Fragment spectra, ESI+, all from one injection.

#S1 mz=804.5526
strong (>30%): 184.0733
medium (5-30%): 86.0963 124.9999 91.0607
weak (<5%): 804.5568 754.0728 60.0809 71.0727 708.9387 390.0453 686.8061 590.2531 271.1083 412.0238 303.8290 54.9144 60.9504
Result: Fragments are those of a phosphatidylcholine. Mass fits PC 38:7, C46H78NO8P, as [M+H]+. Retention 593 s.
Assigned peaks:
  86.0963 C5H12N+
  124.9999 C2H6O4P+
  184.0733 C5H15NO4P+
  804.5568 precursor

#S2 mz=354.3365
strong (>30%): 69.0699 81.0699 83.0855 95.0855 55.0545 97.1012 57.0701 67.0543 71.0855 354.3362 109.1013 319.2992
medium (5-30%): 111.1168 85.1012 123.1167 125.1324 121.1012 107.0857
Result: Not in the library, but it fragments like FA 22:1 amide offset by +15.9949 = +O. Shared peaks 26, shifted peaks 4. Ion C22H44NO2+, neutral C22H43NO2. Reads as an extra oxygen (hydroxylated or oxidized form). The formula is firmer than the structure. Retention 518 s.
Assigned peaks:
  55.0545 C4H7+
  57.0701 C4H9+
  67.0543 C5H7+
  69.0699 C5H9+
  71.0855 C5H11+
  81.0699 C6H9+
  83.0855 C6H11+
  85.1012 C6H13+
  95.0855 C7H11+
  97.1012 C7H13+
  107.0857 C8H11+
  109.1013 C8H13+
  111.1168 C8H15+
  121.1012 C9H13+
  123.1167 C9H15+
  125.1324 C9H17+
  319.2992 C22H39O+ (H2O + NH3 lost)
  354.3362 precursor

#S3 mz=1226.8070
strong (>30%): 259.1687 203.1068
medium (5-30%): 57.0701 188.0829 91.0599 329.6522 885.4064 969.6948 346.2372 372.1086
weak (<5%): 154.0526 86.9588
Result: No confident match or formula. Retention 597 s.

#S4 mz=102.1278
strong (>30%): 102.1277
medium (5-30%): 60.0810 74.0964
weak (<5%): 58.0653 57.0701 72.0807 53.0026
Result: Ion formula C6H16N+; adduct and structure open. Class: Organonitrogen compounds. (p = 1.00). Retention 549 s.
Assigned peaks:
  57.0701 C4H9+ (C2H7N lost)
  58.0653 C3H8N+ (C3H8 lost)
  60.0810 C3H10N+ (C3H6 lost)
  72.0807 C4H10N+ (C2H6 lost)
  74.0964 C4H12N+ (C2H4 lost)
  102.1277 precursor

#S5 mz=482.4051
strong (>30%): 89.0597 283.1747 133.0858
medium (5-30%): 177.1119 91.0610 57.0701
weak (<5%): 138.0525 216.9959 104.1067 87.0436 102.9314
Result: C25H56NO7+; most likely C25H52O7 as [M+NH4]+. No structure assigned. Class: Organooxygen compounds. (p = 0.92). Retention 511 s.
Candidates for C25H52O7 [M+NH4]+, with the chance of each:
  CCCCCCCCCCCCCOCCOCCOCCOCCOCCOCCO, p=28%
  CCCCCCCCCCCC(C)OCCOCCOCCOCCOCCOCCO (in silico), p=6%
  none of these, p=66%
Assigned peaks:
  57.0701 C4H9+
  283.1747 C12H27O7+ (C13H29N lost)

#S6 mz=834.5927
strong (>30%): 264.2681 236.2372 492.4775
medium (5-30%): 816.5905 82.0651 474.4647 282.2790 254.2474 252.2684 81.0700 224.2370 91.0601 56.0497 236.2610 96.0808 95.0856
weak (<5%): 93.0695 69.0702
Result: C44H84NO13+; most likely C44H83NO13 as [M+H]+. No structure assigned. Class: Sphingolipids. (p = 0.99). Retention 586 s.
Assigned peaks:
  56.0497 C3H6N+
  69.0702 C5H9+
  81.0700 C6H9+
  82.0651 C5H8N+
  93.0695 C7H9+
  95.0856 C7H11+
  96.0808 C6H10N+
  224.2370 C15H30N+
  236.2372 C16H30N+
  252.2684 C17H34N+
  254.2474 C16H32NO+
  264.2681 C18H34N+
  282.2790 C18H36NO+
  492.4775 C32H62NO2+

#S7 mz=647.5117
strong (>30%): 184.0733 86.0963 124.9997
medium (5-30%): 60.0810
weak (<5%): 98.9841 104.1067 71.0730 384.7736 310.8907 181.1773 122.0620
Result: SM 30:1;O2, C35H71N2O6P, [M+H]+; sphingomyelin by its class-specific fragments. Sum composition; the individual chains are not resolved. Retention 555 s.
Assigned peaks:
  60.0810 C3H10N+
  86.0963 C5H12N+
  98.9841 H4O4P+
  124.9997 C2H6O4P+
  184.0733 C5H15NO4P+

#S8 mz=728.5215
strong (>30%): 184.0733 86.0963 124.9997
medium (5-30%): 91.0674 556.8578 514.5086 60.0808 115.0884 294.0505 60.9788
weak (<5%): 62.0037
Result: [M+H]+ of PC 32:3, C40H74NO8P (rule-based lipid annotation). Retention 592 s.
Assigned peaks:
  60.0808 C3H10N+
  86.0963 C5H12N+
  124.9997 C2H6O4P+
  184.0733 C5H15NO4P+

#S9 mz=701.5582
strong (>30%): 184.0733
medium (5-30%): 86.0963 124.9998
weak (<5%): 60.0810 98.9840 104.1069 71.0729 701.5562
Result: SM 34:2;O2, C39H77N2O6P, [M+H]+; sphingomyelin by its class-specific fragments. Retention 599 s.
Assigned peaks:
  60.0810 C3H10N+
  86.0963 C5H12N+
  124.9998 C2H6O4P+
  184.0733 C5H15NO4P+
  701.5562 precursor

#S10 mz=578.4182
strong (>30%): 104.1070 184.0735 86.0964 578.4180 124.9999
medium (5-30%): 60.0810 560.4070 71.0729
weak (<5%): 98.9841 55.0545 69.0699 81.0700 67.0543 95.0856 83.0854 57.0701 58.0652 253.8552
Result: Lipid: LPC 22:1 (C30H60NO7P, [M+H]+). Retention 530 s.
Assigned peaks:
  60.0810 C3H10N+
  86.0964 C5H12N+
  104.1070 C5H14NO+
  124.9999 C2H6O4P+
  184.0735 C5H15NO4P+
  560.4070 C30H59NO6P+ (H2O lost)
  578.4180 precursor

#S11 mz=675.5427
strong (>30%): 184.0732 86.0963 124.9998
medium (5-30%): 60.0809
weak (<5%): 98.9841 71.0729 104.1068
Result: Lipid: SM 32:1;O2 (C37H75N2O6P, [M+H]+). Retention 591 s.
Assigned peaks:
  60.0809 C3H10N+
  86.0963 C5H12N+
  98.9841 H4O4P+
  124.9998 C2H6O4P+
  184.0732 C5H15NO4P+

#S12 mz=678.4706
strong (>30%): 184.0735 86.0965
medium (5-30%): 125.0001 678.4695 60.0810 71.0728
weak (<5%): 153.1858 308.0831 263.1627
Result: Ion formula C35H69NO9P+; adduct and structure open. (p = 0.98). Retention 533 s.
Assigned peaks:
  60.0810 C3H10N+
  86.0965 C5H12N+
  125.0001 C2H6O4P+
  184.0735 C5H15NO4P+
  678.4695 precursor

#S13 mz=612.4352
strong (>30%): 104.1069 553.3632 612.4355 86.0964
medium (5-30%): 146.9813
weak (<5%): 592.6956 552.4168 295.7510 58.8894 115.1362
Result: Ion formula C32H64NNaO6P+; adduct and structure open. Class: Glycerophospholipids. Another ion of the same compound would help confirm this. (p = 0.91). Retention 547 s.
Assigned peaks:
  86.0964 C5H12N+
  104.1069 C5H14NO+
  146.9813 C2H5NaO4P+
  552.4168 C30H60NNaO4P+ (C2H4O2 lost)
  553.3632 C29H55NaO6P+ (C3H9N lost)
  612.4355 precursor

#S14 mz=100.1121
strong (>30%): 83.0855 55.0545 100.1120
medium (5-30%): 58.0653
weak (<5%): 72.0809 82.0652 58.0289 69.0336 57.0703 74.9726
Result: Ion formula C6H14N+; adduct and structure open. Possibly formed in the source. (p = 1.00). Retention 549 s.
Assigned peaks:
  55.0545 C4H7+ (C2H7N lost)
  58.0653 C3H8N+ (C3H6 lost)
  72.0809 C4H10N+ (C2H4 lost)
  83.0855 C6H11+ (NH3 lost)
  100.1120 precursor

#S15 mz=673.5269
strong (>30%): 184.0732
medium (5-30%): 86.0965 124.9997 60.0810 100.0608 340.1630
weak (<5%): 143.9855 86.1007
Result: Level 3: SM 32:2;O2 | C37H73N2O6P | [M+H]+. Retention 564 s.
Assigned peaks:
  60.0810 C3H10N+
  86.0965 C5H12N+
  124.9997 C2H6O4P+
  143.9855 C4H3NO3P+
  184.0732 C5H15NO4P+

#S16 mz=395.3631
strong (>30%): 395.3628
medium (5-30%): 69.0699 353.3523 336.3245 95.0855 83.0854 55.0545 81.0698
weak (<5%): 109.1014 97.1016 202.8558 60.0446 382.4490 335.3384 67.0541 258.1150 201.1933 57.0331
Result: Ion formula C24H47N2O2+; adduct and structure open. (p = 0.97). Retention 520 s.
Assigned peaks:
  55.0545 C4H7+
  57.0331 C3H5O+
  60.0446 C2H6NO+
  67.0541 C5H7+
  69.0699 C5H9+
  81.0698 C6H9+
  83.0854 C6H11+
  95.0855 C7H11+
  97.1016 C7H13+
  109.1014 C8H13+
  353.3523 C22H45N2O+ (C2H2O lost)
  395.3628 precursor

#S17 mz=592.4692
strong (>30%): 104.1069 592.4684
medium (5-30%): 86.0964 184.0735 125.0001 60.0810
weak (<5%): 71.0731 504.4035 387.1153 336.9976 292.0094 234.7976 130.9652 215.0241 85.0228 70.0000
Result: Lipid LPC O-24:1 (C32H66NO6P, [M+H]+); chains and positions are not fixed. (p = 0.95). Retention 572 s.
Assigned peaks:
  60.0810 C3H10N+
  86.0964 C5H12N+
  104.1069 C5H14NO+
  125.0001 C2H6O4P+
  184.0735 C5H15NO4P+
  592.4684 precursor

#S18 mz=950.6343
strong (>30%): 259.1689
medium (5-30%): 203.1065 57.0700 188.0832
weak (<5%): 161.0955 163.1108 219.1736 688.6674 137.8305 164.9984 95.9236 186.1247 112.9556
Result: No confident match or formula. Retention 559 s.

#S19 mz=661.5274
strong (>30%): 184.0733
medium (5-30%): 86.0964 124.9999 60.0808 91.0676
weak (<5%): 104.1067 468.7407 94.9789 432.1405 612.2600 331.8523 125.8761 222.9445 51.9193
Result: Fragments are those of a sphingomyelin. Mass fits SM 31:1;O2, C36H73N2O6P, as [M+H]+. Only the total of carbons and double bonds is known. Retention 572 s.
Assigned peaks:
  60.0808 C3H10N+
  86.0964 C5H12N+
  104.1067 C5H14NO+
  124.9999 C2H6O4P+
  184.0733 C5H15NO4P+

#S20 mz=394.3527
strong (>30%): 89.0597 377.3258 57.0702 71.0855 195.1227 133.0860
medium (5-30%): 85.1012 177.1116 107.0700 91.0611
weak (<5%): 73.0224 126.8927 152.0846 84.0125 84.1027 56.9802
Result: C21H48NO5+; most likely C21H44O5 as [M+NH4]+. No structure assigned. Class: Organooxygen compounds. (p = 0.97). Retention 516 s.
Candidates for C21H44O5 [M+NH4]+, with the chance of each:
  2-[2-[2-(2-tridecoxyethoxy)ethoxy]ethoxy]ethanol, CCCCCCCCCCCCCOCCOCCOCCOCCO, p=30%
  2-[2-[2-[2-(11-methyldodecoxy)ethoxy]ethoxy]ethoxy]ethanol, CC(C)CCCCCCCCCCOCCOCCOCCOCCO, p=5%
  none of these, p=65%
Assigned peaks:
  57.0702 C4H9+
  71.0855 C5H11+
  85.1012 C6H13+
  107.0700 C4H11O3+
  195.1227 C8H19O5+ (C13H29N lost)
  377.3258 C21H45O5+ (NH3 lost)

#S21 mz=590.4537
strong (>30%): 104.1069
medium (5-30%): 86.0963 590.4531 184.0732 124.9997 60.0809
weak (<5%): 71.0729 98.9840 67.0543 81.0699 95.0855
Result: Ion formula C32H65NO6P+; adduct and structure open. Class: Glycerophospholipids. (p = 0.98). Retention 545 s.
Assigned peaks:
  60.0809 C3H10N+
  86.0963 C5H12N+
  104.1069 C5H14NO+
  124.9997 C2H6O4P+
  184.0732 C5H15NO4P+
  590.4531 precursor

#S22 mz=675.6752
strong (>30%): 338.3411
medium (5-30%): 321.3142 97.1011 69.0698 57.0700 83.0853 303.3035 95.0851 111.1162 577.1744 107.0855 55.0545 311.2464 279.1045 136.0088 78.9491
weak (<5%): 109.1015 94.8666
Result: Ion formula C44H87N2O2+; adduct and structure open. (p = 0.98). Retention 573 s.
Assigned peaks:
  55.0545 C4H7+
  57.0700 C4H9+
  69.0698 C5H9+
  83.0853 C6H11+
  95.0851 C7H11+
  97.1011 C7H13+
  107.0855 C8H11+
  109.1015 C8H13+
  111.1162 C8H15+
  303.3035 C22H39+
  321.3142 C22H41O+
  338.3411 C22H44NO+

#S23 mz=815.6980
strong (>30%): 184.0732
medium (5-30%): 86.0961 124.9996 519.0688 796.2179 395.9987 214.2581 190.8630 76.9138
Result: Fragments are those of a sphingomyelin. Mass fits SM 42:1;O2, C47H95N2O6P, as [M+H]+. Retention 598 s.
Assigned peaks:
  86.0961 C5H12N+
  124.9996 C2H6O4P+
  184.0732 C5H15NO4P+

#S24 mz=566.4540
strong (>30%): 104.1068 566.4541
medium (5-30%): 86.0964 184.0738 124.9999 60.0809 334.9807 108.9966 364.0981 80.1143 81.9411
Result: C30H65NO6P+; most likely C30H64NO6P as [M+H]+. No structure assigned. Class: Glycerophospholipids. (p = 0.92). Retention 580 s.
Assigned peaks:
  60.0809 C3H10N+
  86.0964 C5H12N+
  104.1068 C5H14NO+
  124.9999 C2H6O4P+
  184.0738 C5H15NO4P+
  566.4541 precursor

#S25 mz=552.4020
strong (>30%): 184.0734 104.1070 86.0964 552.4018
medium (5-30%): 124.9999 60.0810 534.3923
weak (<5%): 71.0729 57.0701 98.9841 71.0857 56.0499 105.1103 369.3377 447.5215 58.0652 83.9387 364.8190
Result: [M+H]+ of LPC 20:0, C28H58NO7P (rule-based lipid annotation). Retention 527 s.
Assigned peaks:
  60.0810 C3H10N+
  86.0964 C5H12N+
  104.1070 C5H14NO+
  124.9999 C2H6O4P+
  184.0734 C5H15NO4P+
  534.3923 C28H57NO6P+ (H2O lost)
  552.4018 precursor

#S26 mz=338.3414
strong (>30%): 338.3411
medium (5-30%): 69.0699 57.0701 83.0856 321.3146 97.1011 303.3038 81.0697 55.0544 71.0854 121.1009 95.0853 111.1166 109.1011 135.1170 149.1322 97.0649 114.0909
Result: Ion formula C22H44NO+; adduct and structure open. Class: Fatty Acyls. (p = 1.00). Retention 573 s.
Assigned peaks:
  55.0544 C4H7+
  57.0701 C4H9+
  69.0699 C5H9+
  71.0854 C5H11+
  81.0697 C6H9+
  83.0856 C6H11+
  95.0853 C7H11+
  97.0649 C6H9O+
  97.1011 C7H13+
  109.1011 C8H13+
  111.1166 C8H15+
  114.0909 C6H12NO+
  121.1009 C9H13+
  135.1170 C10H15+
  149.1322 C11H17+ (C11H27NO lost)
  303.3038 C22H39+ (H2O + NH3 lost)
  321.3146 C22H41O+ (NH3 lost)
  338.3411 precursor

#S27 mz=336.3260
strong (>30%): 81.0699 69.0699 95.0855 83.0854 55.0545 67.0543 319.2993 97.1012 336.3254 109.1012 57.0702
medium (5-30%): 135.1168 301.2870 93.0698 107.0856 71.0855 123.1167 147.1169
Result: Ion formula C22H42NO+; adduct and structure open. (p = 0.99). Retention 519 s.
Assigned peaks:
  55.0545 C4H7+
  57.0702 C4H9+
  67.0543 C5H7+
  69.0699 C5H9+
  71.0855 C5H11+
  81.0699 C6H9+
  83.0854 C6H11+
  93.0698 C7H9+
  95.0855 C7H11+
  97.1012 C7H13+
  107.0856 C8H11+
  109.1012 C8H13+
  123.1167 C9H15+
  135.1168 C10H15+
  147.1169 C11H15+ (C11H27NO lost)
  319.2993 C22H39O+ (NH3 lost)
  336.3254 precursor

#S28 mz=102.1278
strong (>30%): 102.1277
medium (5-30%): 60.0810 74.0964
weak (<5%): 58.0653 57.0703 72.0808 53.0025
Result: Ion formula C6H16N+; adduct and structure open. Class: Organonitrogen compounds. (p = 1.00). Retention 519 s.
Assigned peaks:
  57.0703 C4H9+ (C2H7N lost)
  58.0653 C3H8N+ (C3H8 lost)
  60.0810 C3H10N+ (C3H6 lost)
  72.0808 C4H10N+ (C2H6 lost)
  74.0964 C4H12N+ (C2H4 lost)
  102.1277 precursor

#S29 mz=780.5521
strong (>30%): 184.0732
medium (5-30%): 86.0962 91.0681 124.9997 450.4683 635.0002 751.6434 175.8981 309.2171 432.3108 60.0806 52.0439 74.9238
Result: [M+H]+ of PC 36:5, C44H78NO8P (rule-based lipid annotation). Retention 597 s.
Assigned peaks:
  60.0806 C3H10N+
  86.0962 C5H12N+
  124.9997 C2H6O4P+
  184.0732 C5H15NO4P+
  432.3108 C26H42NO4+
  450.4683 C30H60NO+

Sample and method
Organism or sample type: Homo sapiens
Mass spectrometer: Q Exactive
This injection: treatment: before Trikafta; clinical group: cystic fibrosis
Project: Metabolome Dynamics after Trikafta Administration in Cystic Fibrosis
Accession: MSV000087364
